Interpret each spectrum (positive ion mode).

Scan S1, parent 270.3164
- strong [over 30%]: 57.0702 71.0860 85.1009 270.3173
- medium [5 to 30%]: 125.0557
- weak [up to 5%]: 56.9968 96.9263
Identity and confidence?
Ion formula C18H40N+; adduct and structure open. Class: Organonitrogen compounds. Retention time: 991 s.
Fragment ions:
  57.0702 = C4H9+
  71.0860 = C5H11+
  85.1009 = C6H13+
  270.3173 = C18H40N+ (precursor)

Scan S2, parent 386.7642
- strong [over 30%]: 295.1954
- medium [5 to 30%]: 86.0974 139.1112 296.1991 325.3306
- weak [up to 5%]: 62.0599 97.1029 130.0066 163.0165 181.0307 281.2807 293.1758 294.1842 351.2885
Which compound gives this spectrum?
No confident match or formula. Retention time: 999 s.

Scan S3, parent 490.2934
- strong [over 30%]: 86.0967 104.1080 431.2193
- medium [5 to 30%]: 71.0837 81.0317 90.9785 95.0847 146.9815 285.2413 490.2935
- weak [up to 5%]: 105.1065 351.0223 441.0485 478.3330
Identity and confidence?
[M+Na]+ of C22H46NO7P. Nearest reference: LPC 14:0; the fit is partial. (lysophosphatidylcholine). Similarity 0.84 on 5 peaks. Retention time: 1004 s.
Fragment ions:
  86.0967 = C5H12N+
  104.1080 = C5H14NO+
  146.9815 = C2H5NaO4P+
  285.2413 = C17H33O3+
  431.2193 = C19H37NaO7P+
  490.2935 = C22H46NNaO7P+ (precursor)

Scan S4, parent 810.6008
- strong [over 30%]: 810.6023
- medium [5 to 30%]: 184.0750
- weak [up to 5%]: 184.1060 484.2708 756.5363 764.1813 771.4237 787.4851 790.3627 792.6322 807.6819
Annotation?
Level 3: PC 38:4 | C46H84NO8P | [M+H]+. Retention time: 1008 s.

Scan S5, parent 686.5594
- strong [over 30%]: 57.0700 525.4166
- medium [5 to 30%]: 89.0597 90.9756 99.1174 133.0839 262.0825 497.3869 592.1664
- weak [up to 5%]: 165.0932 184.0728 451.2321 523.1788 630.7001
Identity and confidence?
Ion C39H76NO8+, likely [M+NH4]+ of C39H72O8; structure open. Retention time: 1014 s.
Fragment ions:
  57.0700 = C4H9+
  99.1174 = C7H15+
  497.3869 = C29H53O6+
  525.4166 = C31H57O6+
Candidates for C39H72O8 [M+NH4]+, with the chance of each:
  CCCCCCCCCC(=O)OCC(COC(=O)C(CC)CCCC)(COC(=O)C(CC)CCCC)COC(=O)C(CC)CCCC (in silico) 0.13
  none of these 0.87

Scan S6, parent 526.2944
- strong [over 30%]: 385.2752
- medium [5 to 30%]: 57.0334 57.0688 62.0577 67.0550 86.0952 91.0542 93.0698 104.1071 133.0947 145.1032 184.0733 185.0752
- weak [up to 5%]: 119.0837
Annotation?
Ion formula C27H45NO7P+; adduct and structure open. Class: Glycerophospholipids. Retention time: 1021 s.
Fragment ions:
  57.0334 = C3H5O+
  67.0550 = C5H7+
  91.0542 = C7H7+
  93.0698 = C7H9+
  104.1071 = C5H14NO+
  184.0733 = C5H15NO4P+
  385.2752 = C25H37O3+

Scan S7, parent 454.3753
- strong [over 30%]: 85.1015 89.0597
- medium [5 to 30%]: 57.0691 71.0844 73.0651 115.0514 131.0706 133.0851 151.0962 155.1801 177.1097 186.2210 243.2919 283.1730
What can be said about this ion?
Ion formula C23H52NO7+; adduct and structure open. Class: Organooxygen compounds. Retention time: 1024 s.
Fragment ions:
  57.0691 = C4H9+
  73.0651 = C4H9O+
  85.1015 = C6H13+
  89.0597 = C4H9O2+
  131.0706 = C6H11O3+
  151.0962 = C6H15O4+
  155.1801 = C11H23+
  186.2210 = C12H28N+

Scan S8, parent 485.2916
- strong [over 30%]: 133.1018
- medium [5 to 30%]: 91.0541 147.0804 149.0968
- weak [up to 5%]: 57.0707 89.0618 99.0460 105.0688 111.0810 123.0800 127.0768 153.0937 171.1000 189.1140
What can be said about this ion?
[M+H]+ of C29H40O6; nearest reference CCCc1ccc(C2OC(C(O)CO)C3OC(c4ccc(CCC)cc4)OC(CCC)C3O2)cc1, or a close isomer. Compound class: Benzenoids > Benzene and substituted derivatives. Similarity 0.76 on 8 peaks. Retention time: 1027 s.
Fragment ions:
  91.0541 = C7H7+
  111.0810 = C7H11O+
  133.1018 = C10H13+
  147.0804 = C10H11O+
  149.0968 = C10H13O+

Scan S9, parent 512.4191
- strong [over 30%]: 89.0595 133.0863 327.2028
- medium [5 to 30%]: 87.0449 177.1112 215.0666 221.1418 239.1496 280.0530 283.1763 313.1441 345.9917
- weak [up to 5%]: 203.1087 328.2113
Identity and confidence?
Ion C26H58NO8+, likely [M+NH4]+ of C26H54O8; structure open. Class: Organooxygen compounds. Retention time: 1037 s.
Fragment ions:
  87.0449 = C4H7O2+
  89.0595 = C4H9O2+
  133.0863 = C6H13O3+
  203.1087 = C13H15O2+
  221.1418 = C13H19NO2+•
  239.1496 = C10H23O6+
  283.1763 = C12H27O7+
  327.2028 = C14H31O8+
Candidates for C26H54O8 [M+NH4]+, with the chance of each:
  Dodecylheptaglycol, CCCCCCCCCCCCOCCOCCOCCOCCOCCOCCOCCO 0.30
  CCCCCCCCCCC(C)OCCOCCOCCOCCOCCOCCOCCO (in silico) 0.05
  none of these 0.65

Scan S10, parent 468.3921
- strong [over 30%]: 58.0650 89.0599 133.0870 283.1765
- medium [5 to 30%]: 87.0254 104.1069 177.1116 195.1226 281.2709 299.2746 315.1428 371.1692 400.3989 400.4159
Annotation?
Ion formula C24H54NO7+; adduct and structure open. Class: Organooxygen compounds. Retention time: 1037 s.
Fragment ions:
  195.1226 = C8H19O5+
  283.1765 = C12H27O7+

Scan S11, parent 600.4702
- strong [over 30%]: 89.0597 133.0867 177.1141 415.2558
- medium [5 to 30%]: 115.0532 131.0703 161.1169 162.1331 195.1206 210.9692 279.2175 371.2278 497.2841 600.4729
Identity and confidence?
Ion formula C30H66NO10+; adduct and structure open. Class: Organooxygen compounds. Retention time: 1041 s.
Fragment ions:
  89.0597 = C4H9O2+
  131.0703 = C6H11O3+
  133.0867 = C6H13O3+
  161.1169 = C8H17O3+
  177.1141 = C11H15NO+•
  279.2175 = C14H31O5+
  371.2278 = C16H35O9+
  415.2558 = C18H39O10+
  600.4729 = C30H66NO10+ (precursor)

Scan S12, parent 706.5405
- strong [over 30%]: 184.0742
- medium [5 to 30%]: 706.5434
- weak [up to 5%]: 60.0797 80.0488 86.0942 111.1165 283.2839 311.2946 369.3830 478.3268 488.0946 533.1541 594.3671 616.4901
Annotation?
[M+H]+ of PC 30:0, C38H76NO8P (rule-based lipid annotation). Retention time: 1060 s.
Fragment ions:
  184.0742 = C5H15NO4P+
  706.5434 = C38H77NO8P+ (precursor)

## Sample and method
Species: Mus musculus
Mass spectrometer: 6545 Q-TOF LC/MS
Extract: chloroform-methanol-water (1:3:1)
Treatment: sham
Health: ARDS (acute respiratory distress syndrome)
Latitude and longitude as deposited: 40.00 N, 83.02 W
Material: bronchoalveolar lavage fluid
Data set: Untargeted metabolomics of mice BALF (treatment of ARDS with EVs)
